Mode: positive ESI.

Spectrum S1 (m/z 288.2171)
57.070 15 C4H9+
67.054 14 C5H7+
69.070 8 C5H9+
70.065 10
71.085 8 C5H11+
81.070 26 C6H9+
83.085 26 C6H11+
88.075 21
93.070 18 C7H9+
95.085 26 C7H11+
97.065 17 C6H9O+
105.070 10 C8H9+
106.086 31
107.085 7 C8H11+
109.065 11 C7H9O+
109.101 20 C8H13+
111.080 27 C7H11O+
113.059 29 C6H9O2+
114.063 19
119.085 9 C9H11+
121.101 8 C9H13+
133.101 11 C10H13+
135.117 23 C10H15+
139.075 9 C8H11O2+
147.117 9 C11H15+
161.133 10 C12H17+
175.096 13 C8H15O4+
175.148 100 C13H19+
179.143 13 C12H19O+
189.112 23 C9H17O4+ (loss of C6H13N)
193.159 26 C13H21O+ (loss of C2H9NO3)
200.143 8 C14H18N+ (loss of CH12O4)
221.153 30 C14H21O2+ (loss of CH9NO2)
228.138 73
239.164 28 C14H23O3+ (loss of CH7NO)
253.180 13 C15H25O3+ (loss of H2O + NH3)
Ion formula C15H30NO4+; adduct and structure open. Estimated probability 1.00. Retention time: 505 s.

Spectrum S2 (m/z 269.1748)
67.054 10 C5H7+
69.070 10 C5H9+
81.070 17 C6H9+
83.049 17 C5H7O+
93.070 13 C7H9+
95.085 16 C7H11+
105.070 8 C8H9+
107.085 13 C8H11+
109.101 7 C8H13+
111.044 100 C6H7O2+
119.085 13 C9H11+
121.101 21 C9H13+
131.085 8 C10H11+
133.101 9 C10H13+
135.080 8 C9H11O+
145.101 7 C11H13+
149.132 9 C11H17+
157.101 10 C12H13+
159.117 17 C12H15+
173.132 9 C13H17+ (loss of C2H8O4)
181.159 14 C12H21O+ (loss of C3H4O3)
183.117 7 C14H15+ (loss of CH10O4)
195.117 10
209.096 15
209.132 13
209.154 8 C13H21O2+ (loss of C2H4O2)
219.138 8 C14H19O2+ (loss of CH6O2)
223.112 8
223.148 11
227.107 8
231.138 9
237.149 13 C14H21O3+ (loss of CH4O)
241.159 7
251.143 7
255.159 11 C14H23O4+ (loss of CH2)
269.174 9 C15H25O4+ precursor
Ion formula C15H25O4+; adduct and structure open. Estimated probability 0.99. Retention time: 505 s.

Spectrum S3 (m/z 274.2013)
57.034 17 C3H5O+
81.070 5 C6H9+
95.085 5 C7H11+
97.065 3
105.070 5 C8H9+
107.085 7 C8H11+
109.101 4
111.044 7 C6H7O2+
119.085 3
123.117 3
125.096 11 C8H13O+
133.101 6 C10H13+
151.112 8
161.132 10 C12H17+
179.143 11 C12H19O+ (loss of C2H9NO3)
189.127 4
197.154 66 C12H21O2+ (loss of C2H7NO2)
207.138 9 C13H19O2+ (loss of CH9NO2)
214.122 4
225.148 100 C13H21O3+ (loss of CH7NO)
Ion C14H28NO4+, likely [M+NH4]+ of C14H24O4; structure open. Estimated probability 0.97. Retention time: 504 s.

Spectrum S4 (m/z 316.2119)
70.065 15
71.085 26 C5H11+
85.101 15 C6H13+
88.075 44
106.086 100
249.148 5 C15H21O3+ (loss of CH9NO2)
267.159 6 C15H23O4+ (loss of CH7NO)
298.310 4
Ion formula C16H30NO5+; adduct and structure open. Estimated probability 0.99. Retention time: 504 s.

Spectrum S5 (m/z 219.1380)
67.054 10 C5H7+
79.054 11 C6H7+
81.070 15 C6H9+
91.054 18 C7H7+
93.070 15 C7H9+
95.085 12 C7H11+
105.070 23 C8H9+
107.085 16 C8H11+
117.070 17 C9H9+
119.085 22 C9H11+
121.065 10 C8H9O+ (loss of C6H10O)
121.101 17 C9H13+ (loss of C5H6O2)
131.086 41 C10H11+ (loss of C4H8O2)
133.101 14 C10H13+ (loss of C4H6O2)
135.080 14 C9H11O+ (loss of C5H8O)
137.096 9 C9H13O+ (loss of C5H6O)
145.065 12 C10H9O+ (loss of C4H10O)
145.101 41 C11H13+ (loss of C3H6O2)
149.096 11 C10H13O+ (loss of C4H6O)
155.086 9 C12H11+ (loss of C2H8O2)
157.101 14 C12H13+ (loss of C2H6O2)
159.080 31 C11H11O+ (loss of C3H8O)
159.117 87 C12H15+ (loss of C2H4O2)
161.096 18 C11H13O+ (loss of C3H6O)
163.075 9 C10H11O2+ (loss of C4H8)
163.112 8 C11H15O+ (loss of C3H4O)
173.096 19 C12H13O+ (loss of C2H6O)
173.132 25 C13H17+ (loss of CH2O2)
177.055 15
177.091 16 C11H13O2+ (loss of C3H6)
177.127 14 C12H17O+ (loss of C2H2O)
183.117 9 C14H15+ (loss of 2 H2O)
191.107 10 C12H15O2+ (loss of C2H4)
201.091 13
201.127 22 C14H17O+ (loss of H2O)
219.138 100 C14H19O2+ precursor
Ion formula C14H19O2+; adduct and structure open. Estimated probability 1.00. Retention time: 506 s.

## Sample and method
MS platform: Orbitrap Fusion Lumos
Study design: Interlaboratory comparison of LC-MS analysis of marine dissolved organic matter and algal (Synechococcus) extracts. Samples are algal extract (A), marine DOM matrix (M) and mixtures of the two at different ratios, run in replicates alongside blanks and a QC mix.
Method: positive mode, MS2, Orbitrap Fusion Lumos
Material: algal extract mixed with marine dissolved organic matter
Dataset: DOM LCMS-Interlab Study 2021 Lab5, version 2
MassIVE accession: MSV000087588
